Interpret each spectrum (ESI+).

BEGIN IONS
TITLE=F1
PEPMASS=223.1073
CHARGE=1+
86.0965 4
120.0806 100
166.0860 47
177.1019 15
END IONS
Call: Level 2: Glycyl-L-phenylalanine | C11H14N2O3 | [M+H]+ | NCC(=O)NC(Cc1ccccc1)C(=O)O. Belongs to Organic acids and derivatives / Carboxylic acids and derivatives. RT = 0.8 min.
Assigned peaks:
m/z 120.0806 C8H10N+ phenylalanine immonium
m/z 166.0860 C9H12NO2+ (C2H3NO lost)
m/z 177.1019 C10H13N2O+ (CH2O2 lost)

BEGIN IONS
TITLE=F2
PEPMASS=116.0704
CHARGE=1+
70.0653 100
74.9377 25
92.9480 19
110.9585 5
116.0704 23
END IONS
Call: Best structure, with high confidence: Proline, O=C(O)C1CCCN1 (C5H9NO2, [M+H]+). Class: Carboxylic acids and derivatives. Estimated probability 0.97. RT = 1.0 min.
Assigned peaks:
m/z 70.0653 C4H8N+ pyrrolinium (proline/pyrrolidine immonium)
m/z 116.0704 precursor
Structure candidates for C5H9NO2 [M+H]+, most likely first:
Proline, O=C(O)C1CCCN1 (0.97)
other (0.03)

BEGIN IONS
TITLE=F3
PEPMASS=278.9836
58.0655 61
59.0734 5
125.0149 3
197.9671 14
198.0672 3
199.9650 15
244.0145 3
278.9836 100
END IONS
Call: No confident match or formula. RT = 1.0 min

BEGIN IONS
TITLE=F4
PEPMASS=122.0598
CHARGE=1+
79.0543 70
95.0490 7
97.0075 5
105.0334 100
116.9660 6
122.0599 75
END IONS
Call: The ion is C7H8NO+. Class: Benzene and substituted derivatives. Estimated probability 1.00. RT = 1.2 min.
Assigned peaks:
m/z 79.0543 C6H7+ (HNCO lost)
m/z 95.0490 C6H7O+ (HCN lost)
m/z 105.0334 C7H5O+ (NH3 lost)
m/z 122.0599 precursor

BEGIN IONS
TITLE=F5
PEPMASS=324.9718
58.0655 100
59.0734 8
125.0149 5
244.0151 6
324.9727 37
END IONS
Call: No annotation. RT = 1.2 min

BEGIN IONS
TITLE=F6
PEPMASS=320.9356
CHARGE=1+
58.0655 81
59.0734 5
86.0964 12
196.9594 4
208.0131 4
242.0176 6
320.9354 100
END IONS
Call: Ion C9H10BrN2O2S2+; neutral C9H9BrN2O2S2, RDBE 6; structure open. RT = 1.4 min.
Assigned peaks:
m/z 58.0655 C3H8N+
m/z 196.9594 C8H6BrO+ (CH4N2OS2 lost)
m/z 320.9354 precursor

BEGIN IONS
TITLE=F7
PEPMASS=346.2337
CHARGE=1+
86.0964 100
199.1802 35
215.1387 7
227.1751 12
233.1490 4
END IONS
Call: C16H32N3O5+; most likely C16H31N3O5 as [M+H]+. No structure assigned. Class: Polypeptides. Estimated probability 1.00. RT = 1.4 min.
Assigned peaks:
m/z 86.0964 C5H12N+
m/z 199.1802 C11H23N2O+ (C5H9NO4 lost)
m/z 215.1387 C10H19N2O3+ (C6H13NO2 lost)
m/z 227.1751 C12H23N2O2+ (C4H9NO3 lost)
m/z 233.1490 C10H21N2O4+ (C6H11NO lost)

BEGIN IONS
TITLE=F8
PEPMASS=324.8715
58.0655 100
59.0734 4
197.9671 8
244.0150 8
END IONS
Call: Not annotated. RT = 1.4 min

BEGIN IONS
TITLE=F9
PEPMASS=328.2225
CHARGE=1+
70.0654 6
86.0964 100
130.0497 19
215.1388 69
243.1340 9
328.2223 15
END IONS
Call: The ion is C16H30N3O4+. Estimated probability 1.00. RT = 1.5 min.
Assigned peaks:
m/z 70.0654 C4H8N+
m/z 86.0964 C5H12N+
m/z 130.0497 C5H8NO3+ (C11H22N2O lost)
m/z 215.1388 C10H19N2O3+ (C6H11NO lost)
m/z 243.1340 C11H19N2O4+ (C5H11N lost)
m/z 328.2223 precursor

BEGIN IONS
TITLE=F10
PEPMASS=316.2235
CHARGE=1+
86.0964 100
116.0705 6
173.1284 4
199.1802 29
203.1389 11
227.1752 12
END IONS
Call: C15H30N3O4+; most likely C15H29N3O4 as [M+H]+. No structure assigned. Class: Polypeptides. Estimated probability 0.99. RT = 1.5 min.
Assigned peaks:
m/z 86.0964 C5H12N+
m/z 116.0705 C5H10NO2+
m/z 173.1284 C8H17N2O2+ (C7H13NO2 lost)
m/z 199.1802 C11H23N2O+ (C4H7NO3 lost)
m/z 203.1389 C9H19N2O3+ (C6H11NO lost)
m/z 227.1752 C12H23N2O2+ (C3H7NO2 lost)
Structure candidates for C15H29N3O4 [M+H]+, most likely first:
Ile-Ile-Ala, CCC(C)C(N)C(=O)NC(C(=O)NC(C)C(=O)O)C(C)CC (0.09)
Leu-Leu-Ala, CC(C)CC(N)C(=O)NC(CC(C)C)C(=O)NC(C)C(=O)O (0.06)
Ile-Leu-Ala, CCC(C)C(N)C(=O)NC(CC(C)C)C(=O)NC(C)C(=O)O (0.06)
Leu-Ile-Ala, CCC(C)C(NC(=O)C(N)CC(C)C)C(=O)NC(C)C(=O)O (0.05)
other (0.74)

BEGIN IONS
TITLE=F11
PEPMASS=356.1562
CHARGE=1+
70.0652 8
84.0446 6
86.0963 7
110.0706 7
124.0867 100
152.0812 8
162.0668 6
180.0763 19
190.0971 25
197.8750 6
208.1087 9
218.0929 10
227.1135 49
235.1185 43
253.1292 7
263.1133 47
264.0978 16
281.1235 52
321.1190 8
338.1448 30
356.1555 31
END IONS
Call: C14H22N5O6+; most likely C14H21N5O6 as [M+H]+. No structure assigned. Class: Polypeptides. Estimated probability 0.99. RT = 1.6 min.
Assigned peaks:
m/z 70.0652 C4H8N+
m/z 84.0446 C4H6NO+
m/z 86.0963 C5H12N+
m/z 110.0706 C5H8N3+
m/z 124.0867 C6H10N3+
m/z 152.0812 C7H10N3O+
m/z 162.0668 C8H8N3O+ (C6H14N2O5 lost)
m/z 180.0763 C8H10N3O2+ (C6H12N2O4 lost)
m/z 190.0971 C10H12N3O+ (C4H10N2O5 lost)
m/z 218.0929 C11H12N3O2+ (C3H10N2O4 lost)
m/z 227.1135 C9H15N4O3+ (C5H7NO3 lost)
m/z 235.1185 C11H15N4O2+ (C3H7NO4 lost)
m/z 253.1292 C11H17N4O3+ (C3H5NO3 lost)
m/z 263.1133 C12H15N4O3+ (C2H7NO3 lost)
m/z 264.0978 C12H14N3O4+ (C2H8N2O2 lost)
m/z 281.1235 C12H17N4O4+ (C2H5NO2 lost)
m/z 321.1190 C14H17N4O5+ (H2O + NH3 lost)
m/z 338.1448 C14H20N5O5+ (H2O lost)
m/z 356.1555 precursor
Structure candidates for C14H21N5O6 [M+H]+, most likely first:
Cn1cnc(CC(NC(=O)C(N)CCC(=O)O)C(=O)NCC(=O)O)c1 (in silico) (0.18)
other (0.82)

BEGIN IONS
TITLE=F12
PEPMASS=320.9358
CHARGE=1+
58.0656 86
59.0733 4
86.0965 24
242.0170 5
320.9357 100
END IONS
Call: Level 4: C9H9BrN2O2S2 | [M+H]+. RT = 1.8 min.
Assigned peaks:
m/z 58.0656 C3H8N+
m/z 320.9357 precursor

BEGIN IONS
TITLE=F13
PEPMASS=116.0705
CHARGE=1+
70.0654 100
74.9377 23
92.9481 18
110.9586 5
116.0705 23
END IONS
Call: The ion is C5H10NO2+. Class: Carboxylic acids and derivatives. Possibly formed in the source. Estimated probability 0.99. RT = 1.9 min.
Assigned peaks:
m/z 70.0654 C4H8N+ (CH2O2 lost)
m/z 116.0705 precursor

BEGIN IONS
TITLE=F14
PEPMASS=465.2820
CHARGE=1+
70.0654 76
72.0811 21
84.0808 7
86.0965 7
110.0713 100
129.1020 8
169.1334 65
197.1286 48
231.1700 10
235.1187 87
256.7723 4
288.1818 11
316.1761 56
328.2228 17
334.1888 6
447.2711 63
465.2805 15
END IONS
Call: C22H37N6O5+; most likely C22H36N6O5 as [M+H]+. No structure assigned. Class: Polypeptides. Estimated probability 0.95. RT = 2.0 min.
Assigned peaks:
m/z 70.0654 C4H8N+
m/z 72.0811 C4H10N+
m/z 84.0808 C5H10N+
m/z 86.0965 C5H12N+
m/z 110.0713 C5H8N3+
m/z 129.1020 C6H13N2O+
m/z 169.1334 C9H17N2O+
m/z 197.1286 C10H17N2O2+
m/z 231.1700 C11H23N2O3+
m/z 235.1187 C11H15N4O2+
m/z 288.1818 C15H22N5O+ (C7H15NO4 lost)
m/z 316.1761 C16H22N5O2+ (C6H15NO3 lost)
m/z 328.2228 C16H30N3O4+ (C6H7N3O lost)
m/z 447.2711 C22H35N6O4+ (H2O lost)
m/z 465.2805 precursor

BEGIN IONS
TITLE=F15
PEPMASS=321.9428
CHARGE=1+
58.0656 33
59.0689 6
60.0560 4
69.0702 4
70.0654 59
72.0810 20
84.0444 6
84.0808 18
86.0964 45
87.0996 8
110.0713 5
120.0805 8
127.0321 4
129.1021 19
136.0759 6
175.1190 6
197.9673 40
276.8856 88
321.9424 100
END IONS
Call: C10H14Br2NO+; most likely C10H13Br2NO as [M+H]+. No structure assigned. Estimated probability 0.94. RT = 2.2 min.
Assigned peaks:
m/z 58.0656 C3H8N+
m/z 69.0702 C5H9+
m/z 70.0654 C4H8N+
m/z 72.0810 C4H10N+
m/z 84.0444 C4H6NO+
m/z 84.0808 C5H10N+
m/z 86.0964 C5H12N+
m/z 120.0805 C8H10N+
m/z 136.0759 C8H10NO+ (C2H4Br2 lost)
m/z 197.9673 C8H7BrO+•
m/z 276.8856 C8H7Br2O+ (C2H7N lost)
m/z 321.9424 precursor
Structure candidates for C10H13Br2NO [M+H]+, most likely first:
2,6-dibromo-4-[2-(dimethylamino)ethyl]phenol, CN(C)CCc1cc(Br)c(O)c(Br)c1 (0.31)
other (0.69)

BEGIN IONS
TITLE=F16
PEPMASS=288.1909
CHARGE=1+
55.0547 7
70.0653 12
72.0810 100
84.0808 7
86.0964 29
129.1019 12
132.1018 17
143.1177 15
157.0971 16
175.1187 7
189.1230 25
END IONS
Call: C13H26N3O4+; most likely C13H25N3O4 as [M+H]+. No structure assigned. Class: Polypeptides. Estimated probability 0.99. RT = 2.3 min.
Assigned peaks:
m/z 55.0547 C4H7+
m/z 70.0653 C4H8N+
m/z 72.0810 C4H10N+
m/z 84.0808 C5H10N+
m/z 86.0964 C5H12N+
m/z 129.1019 C6H13N2O+ (C7H13NO3 lost)
m/z 132.1018 C6H14NO2+ (C7H12N2O2 lost)
m/z 143.1177 C7H15N2O+ (C6H11NO3 lost)
m/z 157.0971 C7H13N2O2+ (C6H13NO2 lost)
m/z 189.1230 C8H17N2O3+ (C5H9NO lost)
Structure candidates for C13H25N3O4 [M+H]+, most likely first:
Val-Gly-Ile, CCC(C)C(NC(=O)CNC(=O)C(N)C(C)C)C(=O)O (0.36)
Val-Gly-Leu, CC(C)CC(NC(=O)CNC(=O)C(N)C(C)C)C(=O)O (0.09)
other (0.55)

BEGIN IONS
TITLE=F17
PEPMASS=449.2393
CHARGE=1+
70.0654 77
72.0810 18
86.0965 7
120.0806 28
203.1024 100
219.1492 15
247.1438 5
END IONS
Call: C22H33N4O6+; most likely C22H32N4O6 as [M+H]+. No structure assigned. Class: Polypeptides. Estimated probability 0.99. RT = 2.3 min.
Assigned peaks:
m/z 70.0654 C4H8N+
m/z 72.0810 C4H10N+
m/z 86.0965 C5H12N+
m/z 120.0806 C8H10N+
m/z 203.1024 C8H15N2O4+
m/z 219.1492 C13H19N2O+
m/z 247.1438 C14H19N2O2+
Structure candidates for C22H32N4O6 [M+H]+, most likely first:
CC(C)C(N)C(=O)NC(Cc1ccccc1)C(=O)N1CCCC1C(=O)NC(CO)C(=O)O (in silico) (0.21)
other (0.79)

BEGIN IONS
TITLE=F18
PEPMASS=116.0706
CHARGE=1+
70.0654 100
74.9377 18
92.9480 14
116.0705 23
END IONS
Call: The ion is C5H10NO2+. Class: Carboxylic acids and derivatives. Possibly formed in the source. Estimated probability 0.99. RT = 2.3 min.
Assigned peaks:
m/z 70.0654 C4H8N+ (CH2O2 lost)
m/z 116.0705 precursor

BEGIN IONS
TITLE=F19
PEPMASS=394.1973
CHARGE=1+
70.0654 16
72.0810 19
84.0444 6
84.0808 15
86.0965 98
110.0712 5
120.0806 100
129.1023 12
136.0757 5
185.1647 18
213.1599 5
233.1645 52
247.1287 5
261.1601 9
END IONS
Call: C19H28N3O6+; most likely C19H27N3O6 as [M+H]+. No structure assigned. Class: Carboxylic acids and derivatives. Estimated probability 0.97. RT = 2.4 min.
Assigned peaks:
m/z 70.0654 C4H8N+
m/z 72.0810 C4H10N+
m/z 84.0444 C4H6NO+
m/z 84.0808 C5H10N+
m/z 86.0965 C5H12N+
m/z 110.0712 C5H8N3+
m/z 120.0806 C8H10N+
m/z 129.1023 C6H13N2O+
m/z 136.0757 C8H10NO+
m/z 185.1647 C10H21N2O+
m/z 213.1599 C11H21N2O2+ (C8H7NO4 lost)
m/z 233.1645 C14H21N2O+ (C5H7NO5 lost)
m/z 247.1287 C10H19N2O5+ (C9H9NO lost)
m/z 261.1601 C15H21N2O2+ (C4H7NO4 lost)
Structure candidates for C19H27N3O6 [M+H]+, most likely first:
Ile-Phe-Asp, CCC(C)C(N)C(=O)NC(Cc1ccccc1)C(=O)NC(CC(=O)O)C(=O)O (0.51)
Leu-Phe-Asp, CC(C)CC(N)C(=O)NC(Cc1ccccc1)C(=O)NC(CC(=O)O)C(=O)O (0.09)
other (0.40)

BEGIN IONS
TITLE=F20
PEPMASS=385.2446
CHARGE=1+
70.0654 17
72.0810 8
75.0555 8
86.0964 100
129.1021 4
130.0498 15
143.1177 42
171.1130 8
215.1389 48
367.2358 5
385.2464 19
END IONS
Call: C18H33N4O5+; most likely C18H32N4O5 as [M+H]+. No structure assigned. Estimated probability 0.92. RT = 2.5 min.
Assigned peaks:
m/z 70.0654 C4H8N+
m/z 72.0810 C4H10N+
m/z 75.0555 C2H7N2O+
m/z 86.0964 C5H12N+
m/z 129.1021 C6H13N2O+
m/z 130.0498 C5H8NO3+
m/z 143.1177 C7H15N2O+
m/z 171.1130 C8H15N2O2+
m/z 215.1389 C10H19N2O3+ (C8H14N2O2 lost)
m/z 385.2464 precursor
Structure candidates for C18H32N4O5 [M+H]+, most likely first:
CCC(C)C(NC(=O)CN)C(=O)N1CCCC1C(=O)NC(C(=O)O)C(C)C (in silico) (0.08)
CCC(C)C(NC(=O)CN)C(=O)NC(C(=O)N1CCCC1C(=O)O)C(C)C (in silico) (0.03)
other (0.89)

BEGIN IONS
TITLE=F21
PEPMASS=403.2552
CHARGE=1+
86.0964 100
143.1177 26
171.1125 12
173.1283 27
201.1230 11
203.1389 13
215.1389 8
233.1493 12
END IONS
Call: C18H35N4O6+; most likely C18H34N4O6 as [M+H]+. No structure assigned. Class: Polypeptides. Estimated probability 0.97. RT = 2.5 min.
Assigned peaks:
m/z 86.0964 C5H12N+
m/z 143.1177 C7H15N2O+
m/z 171.1125 C8H15N2O2+
m/z 173.1283 C8H17N2O2+
m/z 201.1230 C9H17N2O3+
m/z 203.1389 C9H19N2O3+
m/z 215.1389 C10H19N2O3+ (C8H16N2O3 lost)
m/z 233.1493 C10H21N2O4+ (C8H14N2O2 lost)

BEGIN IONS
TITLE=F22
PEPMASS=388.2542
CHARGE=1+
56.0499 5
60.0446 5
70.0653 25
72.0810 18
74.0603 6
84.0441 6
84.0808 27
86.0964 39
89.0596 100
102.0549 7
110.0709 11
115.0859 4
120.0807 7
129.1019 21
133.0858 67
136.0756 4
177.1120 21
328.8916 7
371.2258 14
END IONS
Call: The ion is C16H38NO9+. Class: Organooxygen compounds. Estimated probability 0.99. RT = 2.5 min.
Assigned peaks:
m/z 89.0596 C4H9O2+
m/z 133.0858 C6H13O3+
m/z 177.1120 C8H17O4+
m/z 371.2258 C16H35O9+ (NH3 lost)

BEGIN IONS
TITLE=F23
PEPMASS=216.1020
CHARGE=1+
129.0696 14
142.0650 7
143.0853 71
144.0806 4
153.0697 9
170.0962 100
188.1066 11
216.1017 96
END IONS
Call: C13H14NO2+; most likely C13H13NO2 as [M+H]+. No structure assigned. Estimated probability 0.86. RT = 2.5 min.
Assigned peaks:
m/z 129.0696 C10H9+ (C3H5NO2 lost)
m/z 142.0650 C10H8N+ (C3H6O2 lost)
m/z 143.0853 C11H11+ (C2H3NO2 lost)
m/z 144.0806 C10H10N+ (C3H4O2 lost)
m/z 153.0697 C12H9+ (CH5NO2 lost)
m/z 170.0962 C12H12N+ (CH2O2 lost)
m/z 188.1066 C12H14NO+ (CO lost)
m/z 216.1017 precursor

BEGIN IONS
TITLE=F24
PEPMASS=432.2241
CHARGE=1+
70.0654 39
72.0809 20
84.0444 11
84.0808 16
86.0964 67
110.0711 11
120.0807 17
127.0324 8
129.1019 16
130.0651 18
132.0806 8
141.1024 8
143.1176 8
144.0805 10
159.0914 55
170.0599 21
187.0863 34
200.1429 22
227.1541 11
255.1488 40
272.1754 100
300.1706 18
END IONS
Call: C21H30N5O5+; most likely C21H29N5O5 as [M+H]+. No structure assigned. Class: Polypeptides. Estimated probability 0.99. RT = 2.6 min.
Assigned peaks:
m/z 70.0654 C4H8N+
m/z 72.0809 C4H10N+
m/z 84.0444 C4H6NO+
m/z 84.0808 C5H10N+
m/z 86.0964 C5H12N+
m/z 110.0711 C5H8N3+
m/z 120.0807 C8H10N+
m/z 129.1019 C6H13N2O+
m/z 130.0651 C9H8N+
m/z 132.0806 C9H10N+
m/z 141.1024 C7H13N2O+
m/z 143.1176 C7H15N2O+
m/z 144.0805 C10H10N+
m/z 159.0914 C10H11N2+
m/z 170.0599 C11H8NO+
m/z 187.0863 C11H11N2O+
m/z 200.1429 C14H18N+
m/z 227.1541 C15H19N2+
m/z 255.1488 C16H19N2O+ (C5H11N3O4 lost)
m/z 272.1754 C16H22N3O+ (C5H8N2O4 lost)
m/z 300.1706 C17H22N3O2+ (C4H8N2O3 lost)

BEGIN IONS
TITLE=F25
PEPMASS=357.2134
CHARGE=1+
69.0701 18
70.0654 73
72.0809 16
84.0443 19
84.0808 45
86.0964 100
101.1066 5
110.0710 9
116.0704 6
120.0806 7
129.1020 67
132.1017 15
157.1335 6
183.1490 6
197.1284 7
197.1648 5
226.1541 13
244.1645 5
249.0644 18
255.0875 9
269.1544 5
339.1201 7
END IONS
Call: C16H29N4O5+; most likely C16H28N4O5 as [M+H]+. No structure assigned. Estimated probability 0.93. RT = 2.6 min.
Assigned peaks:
m/z 69.0701 C5H9+
m/z 70.0654 C4H8N+
m/z 72.0809 C4H10N+
m/z 84.0443 C4H6NO+
m/z 84.0808 C5H10N+
m/z 86.0964 C5H12N+
m/z 101.1066 C5H13N2+
m/z 110.0710 C5H8N3+
m/z 116.0704 C5H10NO2+
m/z 120.0806 C8H10N+
m/z 129.1020 C6H13N2O+
m/z 132.1017 C6H14NO2+
m/z 157.1335 C8H17N2O+
m/z 183.1490 C10H19N2O+ (C6H10N2O4 lost)
m/z 197.1284 C10H17N2O2+ (C6H12N2O3 lost)
m/z 197.1648 C11H21N2O+ (C5H8N2O4 lost)
m/z 226.1541 C11H20N3O2+ (C5H9NO3 lost)
m/z 244.1645 C11H22N3O3+ (C5H7NO2 lost)

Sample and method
Source given for the study: environmental samples
Instrument: Q Exactive
Preparation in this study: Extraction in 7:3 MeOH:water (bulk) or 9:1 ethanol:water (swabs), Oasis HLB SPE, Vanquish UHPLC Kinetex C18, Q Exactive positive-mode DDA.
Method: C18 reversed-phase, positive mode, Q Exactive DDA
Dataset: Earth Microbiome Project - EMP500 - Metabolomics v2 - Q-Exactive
